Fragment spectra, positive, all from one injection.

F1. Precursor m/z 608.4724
309.2791  68 (C20H37O2+)
548.3404  3
591.4495  20 (C32H63O9+ loss of NH3)
608.4706  100 (C32H66NO9+ precursor)
ID: Likely formula C32H62O9 ([M+NH4]+, ion C32H66NO9+). Likely class: Fatty Acyls. Estimated probability 0.98. Elutes at 180 s.
Ranked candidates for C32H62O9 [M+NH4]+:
CCCCCCCCC=CCCCCCCCC(=O)OCCOCCOCCOCCOCCOCCOCCO (in silico) 0.16
other 0.84

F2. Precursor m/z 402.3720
147.1161  9 (C11H15+)
161.1291  5
175.1523  7
205.1885  4
243.2171  5
257.2270  8 (C19H29+)
285.2557  7 (C21H33+)
311.2636  7
341.3634  7
342.3625  13
367.3346  100 (C27H43+ loss of H2O + NH3)
384.3566  6
385.3325  4
402.3726  59 (C27H48NO+ precursor)
ID: Ion formula C27H48NO+; adduct and structure open. Likely class: Steroids and steroid derivatives. Estimated probability 0.99. Elutes at 323 s.

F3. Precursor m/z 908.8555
523.4683  3 (C33H63O4+)
551.4999  3 (C35H67O4+)
579.5340  9 (C37H71O4+)
607.5642  46 (C39H75O4+)
635.5955  16 (C41H79O4+)
663.6281  4 (C43H83O4+)
908.8589  100 (C57H114NO6+ precursor)
ID: Tentative composition C57H114NO6+. Elutes at 675 s.

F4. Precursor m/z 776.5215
184.0735  4
591.5351  100 (C38H71O4+)
635.5033  45 (C42H67O4+)
ID: PE 39:7, C44H74NO8P, [M+H]+; phosphatidylethanolamine by its class-specific fragments. Elutes at 364 s.

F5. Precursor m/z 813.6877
184.0732  18 (C5H15NO4P+)
207.9989  1
264.2704  1 (C18H34N+)
628.5421  1 (C37H75NO4P+)
633.6387  3 (C46H81+)
651.6553  1
795.6915  5
813.6779  100 (C47H94N2O6P+ precursor)
ID: Likely formula C47H93N2O6P ([M+H]+, ion C47H94N2O6P+). Likely class: Sphingolipids. Estimated probability 0.93. Elutes at 696 s.

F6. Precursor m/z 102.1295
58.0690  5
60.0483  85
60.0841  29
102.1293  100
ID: Not annotated. Elutes at 510 s.

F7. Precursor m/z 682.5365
269.2211  3
287.2346  4
293.2278  5 (C22H29+)
311.2352  6 (C22H31O+)
337.2733  59 (C21H37O3+)
361.2724  8 (C23H37O3+)
385.2729  12 (C25H37O3+)
647.5073  13 (C43H67O4+ loss of H2O + NH3)
665.5087  20
682.5389  100 (C43H72NO5+ precursor)
ID: Fragments are those of a diacylglycerol. Mass fits DG 40:8, C43H68O5, as [M+NH4]+. Elutes at 427 s.

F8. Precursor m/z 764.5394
575.5032  100 (C37H67O4+)
747.5134  13 (C40H76O10P+ loss of NH3)
764.5385  24 (C40H79NO10P+ precursor)
ID: Likely formula C40H75O10P ([M+NH4]+, ion C40H79NO10P+). Likely class: Glycerophospholipids. Estimated probability 0.98. Elutes at 328 s.

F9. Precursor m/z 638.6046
283.2618  12 (C18H35O2+)
311.2952  14 (C20H39O2+)
603.5340  1
620.5793  1
620.6062  1
621.5361  1
638.6056  100 (C40H80NO4+ precursor)
ID: Ion formula C40H80NO4+; adduct and structure open. Estimated probability 0.91. Elutes at 432 s.

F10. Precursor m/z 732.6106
159.1143  2
184.0749  9
213.1635  2 (C16H21+)
348.3258  5
365.3236  2
367.3341  43
383.3284  2
385.3489  22 (C27H45O+)
401.3395  2
556.4669  2 (C34H63NNaO3+)
645.6220  2 (C43H81O3+ loss of H2NNaO3)
697.5995  2
715.5756  2
732.6099  100 (C43H83NNaO6+ precursor)
ID: Ion formula C43H83NNaO6+; adduct and structure open. Another ion of the same compound would help confirm this. Estimated probability 0.93. Elutes at 558 s.

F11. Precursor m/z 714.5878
250.2543  8 (C17H32N+)
264.2689  29 (C18H34N+)
516.5165  11 (C35H66NO+)
534.5266  41 (C35H68NO2+)
599.5036  7 (C39H67O4+)
696.5766  100 (C41H78NO7+ loss of H2O)
714.5910  75 (C41H80NO8+ precursor)
ID: Ion formula C41H80NO8+; adduct and structure open. Likely class: Sphingolipids. Estimated probability 1.00. Elutes at 389 s.

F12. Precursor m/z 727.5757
184.0726  23 (C5H15NO4P+)
307.2851  1
538.4802  1
544.4434  3
668.4087  2
668.4346  1
727.5714  100 (C41H80N2O6P+ precursor)
ID: Fragments are those of a sphingomyelin. Mass fits SM 36:3;O2, C41H79N2O6P, as [M+H]+. Elutes at 332 s.

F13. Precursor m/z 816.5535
184.0735  26 (C5H15NO4P+)
631.5660  50 (C41H75O4+)
675.5347  100 (C45H71O4+)
ID: The ion is best explained as C47H79NO8P+. Elutes at 390 s.

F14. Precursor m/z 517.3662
149.0757  9 (C5H13N2OS+)
268.2633  5 (C17H34NO+)
310.2734  22 (C19H36NO2+)
387.3045  100 (C21H43N2O2S+)
499.3540  60 (C27H51N2O4S+ loss of H2O)
ID: Likely formula C27H52N2O5S ([M+H]+, ion C27H53N2O5S+). Likely class: Fatty Acyls. Estimated probability 0.94. Elutes at 189 s.
Ranked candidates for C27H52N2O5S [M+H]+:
CCCCCCCCCCCCCCCC(=O)SCCNC(=O)CCNC(=O)C(O)C(C)(C)CO (in silico) 0.17
other 0.83

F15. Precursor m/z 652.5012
256.2986  3 (C17H38N+)
279.1576  3 (C16H23O4+)
309.2797  42 (C20H37O2+)
635.4707  14 (C34H67O10+ loss of NH3)
652.4975  100 (C34H70NO10+ precursor)
ID: Likely formula C34H66O10 ([M+NH4]+, ion C34H70NO10+). Estimated probability 0.97. Elutes at 175 s.
Ranked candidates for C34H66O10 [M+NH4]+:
CCCCCCCCC=CCCCCCCCC(=O)OCCOCCOCCOCCOCCOCCOCCOCCO 0.46
other 0.54

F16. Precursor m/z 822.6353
184.0724  26
264.2688  6 (C18H34N+)
624.5776  13
642.5759  22
653.5471  7
679.5625  4 (C45H75O4+)
680.5699  6 (C37H78NO9+)
681.5639  100 (C41H77O7+)
804.6280  46
ID: Ion formula C48H88NO9+; adduct and structure open. Likely class: Sphingolipids. Estimated probability 0.98. Elutes at 421 s.

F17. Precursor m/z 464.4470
71.0877  4
74.0982  9
111.0921  9
141.1611  7
141.1713  4
149.0211  20
165.0906  6 (C10H13O2+)
167.0279  4
252.2636  5
264.2668  41 (C18H34N+)
264.2935  4
282.2805  12 (C18H36NO+)
301.1515  3
307.1908  5
354.3905  4
429.3714  29
446.4345  7 (C30H56NO+ loss of H2O)
447.3448  40
447.3654  19
447.4023  7
447.4228  5 (C30H55O2+ loss of NH3)
464.4469  100 (C30H58NO2+ precursor)
ID: Formula only (level 4): ion C30H58NO2+; adduct uncertain. Elutes at 331 s.

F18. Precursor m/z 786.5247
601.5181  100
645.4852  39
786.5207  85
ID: Ion formula C40H78NNaO10P+; adduct and structure open. Another ion of the same compound would help confirm this. Estimated probability 0.96. Elutes at 327 s.

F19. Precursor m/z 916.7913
571.4678  7 (C37H63O4+)
603.5342  21 (C39H71O4+)
615.5051  3
617.5101  62 (C39H69O5+)
899.7617  37
916.7786  100
ID: Ion formula C57H106NO7+; adduct and structure open. Likely class: Glycerolipids. Estimated probability 0.99. Elutes at 578 s.

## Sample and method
Species: Mus musculus
Time: 16 weeks of age
Strain: C57BL/6
Material: dorsal root ganglia
Treatment: high-fat diet plus streptozotocin
Project: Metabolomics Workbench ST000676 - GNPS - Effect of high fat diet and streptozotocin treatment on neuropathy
